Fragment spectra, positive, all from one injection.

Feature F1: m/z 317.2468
strong (>30%): 317.247 [precursor]
medium (5-30%): 62.060 81.070 [C6H9+] 93.070 [C7H9+] 95.085 [C7H11+] 107.085 [C8H11+] 109.101 [C8H13+] 119.085 [C9H11+] 121.101 [C9H13+] 123.117 [C9H15+] 133.101 [C10H13+] 135.117 [C10H15+] 147.117 [C11H15+] 149.132 [C11H17+] 161.132 [C12H17+] 175.148 [C13H19+] 203.179 [C15H23+] 272.080
Call: Composition C21H33O2+; not identified further. Estimated probability 1.00. Eluted at 5.5 min.

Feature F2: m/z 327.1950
strong (>30%): 209.132 [C16H17+] 223.148 [C17H19+] 249.163 [C19H21+ loss of C2H6O3] 309.184 [C21H25O2+ loss of H2O] 327.195 [precursor]
medium (5-30%): 95.085 [C7H11+] 111.080 [C7H11O+] 119.085 [C9H11+] 159.116 [C12H15+] 169.101 [C13H13+] 183.117 [C14H15+] 195.117 [C15H15+] 207.117 [C16H15+] 211.148 [C16H19+] 221.132 [C17H17+] 239.143 [C17H19O+ loss of C4H8O2] 265.158 [C19H21O+ loss of C2H6O2] 267.174 [C19H23O+ loss of C2H4O2]
Call: Composition C21H27O3+; not identified further. Estimated probability 1.00. Eluted at 5.5 min.

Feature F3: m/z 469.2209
strong (>30%): 469.221 [precursor]
medium (5-30%): 69.070 [C5H9+] 93.070 [C7H9+] 107.049 [C7H7O+] 121.101 [C9H13+] 163.111 [C11H15O+] 204.078 [C12H12O3+•] 223.096 [C12H15O4+] 265.106 [C14H17O5+] 397.237 [C25H33O4+ loss of C2O3]
weak (<5%): 107.085 [C8H11+] 121.065 [C8H9O+] 175.075 [C11H11O2+] 233.117 [C14H17O3+] 237.111 [C13H17O4+] 261.111 [C15H17O4+] 289.106 [C16H17O5+] 307.116 [C16H19O6+]
Call: Composition C27H33O7+; not identified further. Estimated probability 0.96. Eluted at 5.7 min.

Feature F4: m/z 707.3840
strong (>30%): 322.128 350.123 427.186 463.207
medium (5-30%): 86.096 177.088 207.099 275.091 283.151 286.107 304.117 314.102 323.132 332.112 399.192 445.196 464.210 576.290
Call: No annotation. Eluted at 5.4 min.

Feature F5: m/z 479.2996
strong (>30%): 287.200 [C19H27O2+] 305.211 [C19H29O3+]
medium (5-30%): 95.084 99.042 107.084 121.099 136.062 145.101 [C11H13+] 147.117 [C11H15+] 173.132 [C13H17+] 251.180 [C19H23+] 269.190 [C19H25O+] 275.200 [C18H27O2+] 288.204 306.214 443.278 [C27H39O5+ loss of 2 H2O] 461.288 [C27H41O6+ loss of H2O] 479.301 [precursor]
Call: Composition C27H43O7+; not identified further. Estimated probability 1.00. Eluted at 5.3 min.

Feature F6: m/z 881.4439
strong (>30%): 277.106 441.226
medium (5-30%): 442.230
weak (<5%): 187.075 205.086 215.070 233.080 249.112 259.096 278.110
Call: Unassigned. Eluted at 5.6 min.

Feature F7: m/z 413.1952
strong (>30%): 109.101 [C8H13+] 413.195 [precursor]
medium (5-30%): 67.054 [C5H7+] 137.096 [C9H13O+] 173.060 [C11H9O2+] 174.067 [C11H10O2+•] 325.179 [C21H25O3+ loss of C3H4O3] 341.210 [C22H29O3+ loss of C2O3]
weak (<5%): 81.070 [C6H9+] 95.085 [C7H11+] 145.065 [C10H9O+] 187.075 [C12H11O2+] 203.106 [C13H15O2+] 241.085 [C15H13O3+] 259.096 [C15H15O4+] 297.184 [C20H25O2+] 342.214 369.168 [C22H25O5+ loss of C2H4O]
Call: Composition C24H29O6+; not identified further. Estimated probability 0.94. Eluted at 5.5 min.

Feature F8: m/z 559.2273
strong (>30%): 365.097 [C16H17N2O8+]
medium (5-30%): 218.044 [C11H8NO4+] 219.029 [C11H7O5+] 236.055 [C11H10NO5+] 301.081 [C15H13N2O5+] 302.065 [C15H12NO6+] 319.092 [C15H15N2O6+] 330.060 [C16H12NO7+] 347.087 [C16H15N2O7+] 348.068 366.101
weak (<5%): 130.050 284.055 286.071
Call: Composition C28H35N2O10+; not identified further. Estimated probability 0.93. Eluted at 5.9 min.

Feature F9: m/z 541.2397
strong (>30%): 509.214 [C27H34NaO8+ loss of CH4O] 541.240 [precursor]
medium (5-30%): 465.184 497.212 510.217
weak (<5%): 103.061 143.107 275.090 305.099 373.090 [C17H18NaO8+] 421.198 439.211 [C26H31O6+] 466.187 477.188 498.215
Call: Ion C28H38NaO9+, likely [M+Na]+ of C28H38O9; structure open. Estimated probability 0.91. Eluted at 5.9 min.
Ranked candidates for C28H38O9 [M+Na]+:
  0.18 COC(=O)CC1=C(C)C2CC3(C)C(=O)OC4OC(C)C(=O)C(C(=O)OC)(C43)C2(C)CC=C1C(C)(C)OC
  0.82 other

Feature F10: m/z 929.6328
strong (>30%): 287.200 [C19H27O2+] 305.210 [C19H29O3+] 447.310 [C27H43O5+] 465.320 [C27H45O6+]
medium (5-30%): 85.065 [C5H9O+] 113.060 [C6H9O2+] 145.101 [C11H13+] 147.117 [C11H15+] 173.132 [C13H17+] 251.179 [C19H23+] 269.190 [C19H25O+] 275.200 [C18H27O2+] 288.203 296.065 306.214 389.268 [C24H37O4+] 448.313 466.324
Call: Composition C54H89O12+; not identified further. Estimated probability 0.95. Eluted at 5.5 min.

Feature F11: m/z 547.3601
strong (>30%): 529.349 [C30H50NaO6+ loss of H2O] 547.360 [precursor]
medium (5-30%): 530.353
weak (<5%): 225.109 243.065 272.067 273.075 275.091 345.240 [C20H34NaO3+] 363.250 [C20H36NaO4+] 387.250 [C22H36NaO4+] 405.263 517.349
Call: Ion C30H52NaO7+, likely [M+Na]+ of C30H52O7; structure open. Likely class: Prenol lipids. Estimated probability 0.98. Eluted at 5.8 min.

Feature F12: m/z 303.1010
strong (>30%): 113.060 144.057 [C10H8O+•] 159.044 [C10H7O2+]
medium (5-30%): 131.049 [C9H7O+] 160.051 [C10H8O2+•] 285.091 [C20H13O2+ loss of H2O] 303.103 [precursor]
weak (<5%): 71.085 99.080 127.039 145.060 181.049 248.104
Call: Composition C20H15O3+; not identified further. Estimated probability 1.00. Eluted at 5.8 min.

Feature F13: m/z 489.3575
strong (>30%): 69.070 [C5H9+] 93.070 [C7H9+] 107.085 [C8H11+] 121.101 [C9H13+] 122.104 125.096 [C8H13O+] 143.106 [C8H15O2+] 163.111 [C11H15O+] 164.115 392.065 448.128
medium (5-30%): 69.034 [C4H5O+] 95.085 [C7H11+] 107.049 [C7H7O+] 109.101 [C8H13+] 135.117 [C10H15+] 145.101 [C11H13+] 278.066
Call: Composition C30H49O5+; not identified further. Estimated probability 0.99. Eluted at 5.9 min.

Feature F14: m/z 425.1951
strong (>30%): 107.049 [C7H7O+] 425.195 [precursor]
medium (5-30%): 55.054 [C4H7+] 149.096 [C10H13O+] 173.060 [C11H9O2+] 174.067 [C11H10O2+•] 353.210 [C23H29O3+ loss of C2O3]
weak (<5%): 67.054 [C5H7+] 79.054 [C6H7+] 121.101 [C9H13+] 145.064 [C10H9O+] 187.075 [C12H11O2+] 203.106 [C13H15O2+] 231.101 [C14H15O3+] 259.095 [C15H15O4+] 309.184 [C21H25O2+] 337.180 [C22H25O3+ loss of C3H4O3] 381.168 [C23H25O5+ loss of C2H4O]
Call: Composition C25H29O6+; not identified further. Possibly formed in the source. Estimated probability 1.00. Eluted at 5.7 min.

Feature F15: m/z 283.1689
strong (>30%): 223.148 [C17H19+ loss of C2H4O2] 241.158 [C17H21O+ loss of C2H2O] 283.169 [precursor]
medium (5-30%): 69.070 [C5H9+] 88.039 95.085 [C7H11+] 113.096 [C7H13O+] 135.080 [C9H11O+] 141.091 [C8H13O2+] 165.127 [C11H17O+] 177.088 197.132 [C15H17+ loss of C4H6O2] 213.163 [C16H21+ loss of C3H2O2] 224.155 [C17H20+•] 225.127 [C16H17O+ loss of C3H6O] 237.163 [C18H21+ loss of CH2O2] 255.174 [C18H23O+ loss of CO] 265.158 [C19H21O+ loss of H2O]
Call: Composition C19H23O2+; not identified further. Estimated probability 1.00. Eluted at 5.4 min.

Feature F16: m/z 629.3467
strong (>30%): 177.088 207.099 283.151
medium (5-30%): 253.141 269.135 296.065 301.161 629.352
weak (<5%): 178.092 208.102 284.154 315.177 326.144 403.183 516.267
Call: Unassigned. Eluted at 5.5 min.

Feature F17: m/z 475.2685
strong (>30%): 85.028 [C4H5O2+] 145.049 [C6H9O4+] 175.112 [C12H15O+] 223.148 [C17H19+] 227.143 [C16H19O+] 283.205 [C20H27O+] 295.205 [C21H27O+]
medium (5-30%): 69.034 [C4H5O+] 97.028 [C5H5O2+] 127.039 [C6H7O3+] 185.096 [C13H13O+] 187.112 [C13H15O+] 205.122 [C13H17O2+] 219.101 [C13H15O3+] 220.105 239.143 [C17H19O+] 296.208 313.216 [C21H29O2+]
Call: Composition C27H39O7+; not identified further. Estimated probability 0.94. Eluted at 5.3 min.

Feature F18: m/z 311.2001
strong (>30%): 293.189 [C21H25O+ loss of H2O] 311.200 [precursor]
medium (5-30%): 173.096 [C12H13O+] 209.132 [C16H17+] 221.132 [C17H17+ loss of C4H10O2] 225.127 [C16H17O+ loss of C5H10O] 237.127 [C17H17O+ loss of C4H10O] 239.143 [C17H19O+ loss of C4H8O] 253.158 [C18H21O+ loss of C3H6O] 278.166 281.190 [C20H25O+ loss of CH2O] 294.193
weak (<5%): 95.085 [C7H11+] 223.112 223.148 225.163 249.127 265.194 [C20H25+ loss of CH2O2]
Call: Composition C21H27O2+; not identified further. Estimated probability 0.99. Eluted at 5.3 min.

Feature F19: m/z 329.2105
strong (>30%): 293.189 [C21H25O+ loss of 2 H2O] 311.200 [C21H27O2+ loss of H2O] 329.210 [precursor]
medium (5-30%): 95.085 [C7H11+] 107.085 [C8H11+] 109.101 119.085 [C9H11+] 133.101 [C10H13+] 145.101 [C11H13+] 157.101 [C12H13+] 159.117 [C12H15+] 173.132 [C13H17+] 209.132 [C16H17+] 211.148 [C16H19+] 223.148 [C17H19+] 265.195 [C20H25+ loss of CH2O2 + H2O] 275.178 [C21H23+ loss of 3 H2O] 281.190 [C20H25O+ loss of CH4O2]
Call: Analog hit: 5,9-dimethyltetracyclo[11.2.1.0,.0,]hexadecane-5,14-dicarboxylic acid | CC1(C(=O)O)CCCC2(C)C3CCC4CC3(CCC12)CC4C(=O)O | [M+H-H2O]+ | delta +12.0000 | +C. That gives C21H29O3+. The scaffold is a hypothesis. Eluted at 5.7 min.

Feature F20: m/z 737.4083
strong (>30%): 127.039 [C6H7O3+] 253.195 [C19H25+] 395.293 [C27H39O2+] 413.304 [C27H41O3+]
medium (5-30%): 85.028 [C4H5O2+] 103.039 [C4H7O3+] 121.101 [C9H13+] 145.049 [C6H9O4+] 147.117 [C11H15+] 159.117 [C12H15+] 177.088 207.099 254.198 269.189 [C19H25O+] 270.193 271.205 [C19H27O+] 283.241 [C21H31+] 431.312
Call: Composition C39H61O13+; not identified further. Likely class: Steroids and steroid derivatives. Estimated probability 0.98. Eluted at 5.4 min.

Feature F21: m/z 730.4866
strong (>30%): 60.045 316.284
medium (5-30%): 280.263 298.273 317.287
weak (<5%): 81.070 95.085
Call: Not annotated. Eluted at 5.7 min.

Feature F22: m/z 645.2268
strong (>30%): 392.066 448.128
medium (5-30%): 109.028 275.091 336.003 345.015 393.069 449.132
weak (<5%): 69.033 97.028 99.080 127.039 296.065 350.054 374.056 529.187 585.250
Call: No annotation. Eluted at 5.4 min.

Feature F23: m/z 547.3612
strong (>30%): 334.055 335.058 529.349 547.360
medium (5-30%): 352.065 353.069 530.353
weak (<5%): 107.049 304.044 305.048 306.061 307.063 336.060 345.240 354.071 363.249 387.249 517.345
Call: Unknown. Eluted at 6.0 min.

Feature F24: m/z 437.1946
strong (>30%): 437.194 [precursor]
medium (5-30%): 69.070 [C5H9+] 91.054 [C7H7+] 105.070 [C8H9+] 107.049 [C7H7O+] 133.101 [C10H13+] 161.096 [C11H13O+] 163.111 [C11H15O+] 203.107 [C13H15O2+] 365.210 [C24H29O3+ loss of C2O3]
weak (<5%): 93.070 [C7H9+] 119.049 [C8H7O+] 119.085 [C9H11+] 121.101 [C9H13+] 145.101 [C11H13+] 174.067 [C11H10O2+•] 275.090 [C15H15O5+] 419.185 [C26H27O5+ loss of H2O]
Call: Composition C26H29O6+; not identified further. Possibly formed in the source. Estimated probability 0.95. Eluted at 5.7 min.

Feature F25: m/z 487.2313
strong (>30%): 69.070 [C5H9+] 121.101 [C9H13+] 163.111 [C11H15O+] 203.106 [C13H15O2+]
medium (5-30%): 83.049 [C5H7O+] 93.070 [C7H9+] 107.049 [C7H7O+] 135.117 [C10H15+] 145.101 [C11H13+] 159.117 [C12H15+] 191.070 [C11H11O3+] 209.081 [C11H13O4+] 247.096 [C14H15O4+] 251.091 [C13H15O5+] 275.091 [C15H15O5+] 319.080 [C16H15O7+] 437.195 [C26H29O6+ loss of CH6O2] 441.225 [C26H33O6+ loss of CH2O2]
Call: Composition C27H35O8+; not identified further. Estimated probability 0.99. Eluted at 5.7 min.

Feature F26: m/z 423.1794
strong (>30%): 107.049 [C7H7O+] 149.096 [C10H13O+] 423.179 [precursor]
medium (5-30%): 55.054 [C4H7+] 79.054 [C6H7+] 217.085 [C13H13O3+] 351.158 [C22H23O4+ loss of C3H4O2]
weak (<5%): 95.049 108.052 275.091 [C15H15O5+] 353.174
Call: Composition C25H27O6+; not identified further. Estimated probability 0.99. Eluted at 6.1 min.

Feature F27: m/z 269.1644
strong (>30%): 148.075 [C9H10NO+] 269.164 [precursor]
medium (5-30%): 254.141 [C16H18N2O+•]
weak (<5%): 135.080 149.079 169.051 210.091 [C14H12NO+ loss of C3H9N] 255.145
Call: Level 2: Michler`s ketone | C17H20N2O | [M+H]+ | CN(C)c1ccc(C(=O)c2ccc(N(C)C)cc2)cc1 Isomers are not excluded. Eluted at 5.7 min.

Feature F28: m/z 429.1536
strong (>30%): 85.065 [C5H9O+] 107.049 [C7H7O+] 121.101 [C9H13+] 163.111 [C11H15O+] 214.107 219.028 [C11H7O5+] 221.044 [C11H9O5+] 237.039 [C11H9O6+] 293.101 [C15H17O6+] 393.132 [C23H21O6+ loss of 2 H2O] 411.142 [C23H23O7+ loss of H2O] 412.284 429.152 [precursor]
medium (5-30%): 57.070 [C4H9+] 69.070 [C5H9+] 79.054 [C6H7+] 145.101 [C11H13+] 191.106 [C12H15O2+]
Call: Composition C23H25O8+; not identified further. Estimated probability 0.97. Eluted at 5.7 min.

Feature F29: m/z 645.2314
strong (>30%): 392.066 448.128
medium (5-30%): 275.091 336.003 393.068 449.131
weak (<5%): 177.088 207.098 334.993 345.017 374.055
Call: No annotation. Eluted at 5.7 min.

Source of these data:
Organism: Alternaria
Mass spectrometer: Q Exactive
Sample: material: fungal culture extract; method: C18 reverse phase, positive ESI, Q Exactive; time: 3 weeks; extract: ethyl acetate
Data set: Chemical and Genetic Fungal Diversity
Tags: LCMS, ALTERNARIA
Accession: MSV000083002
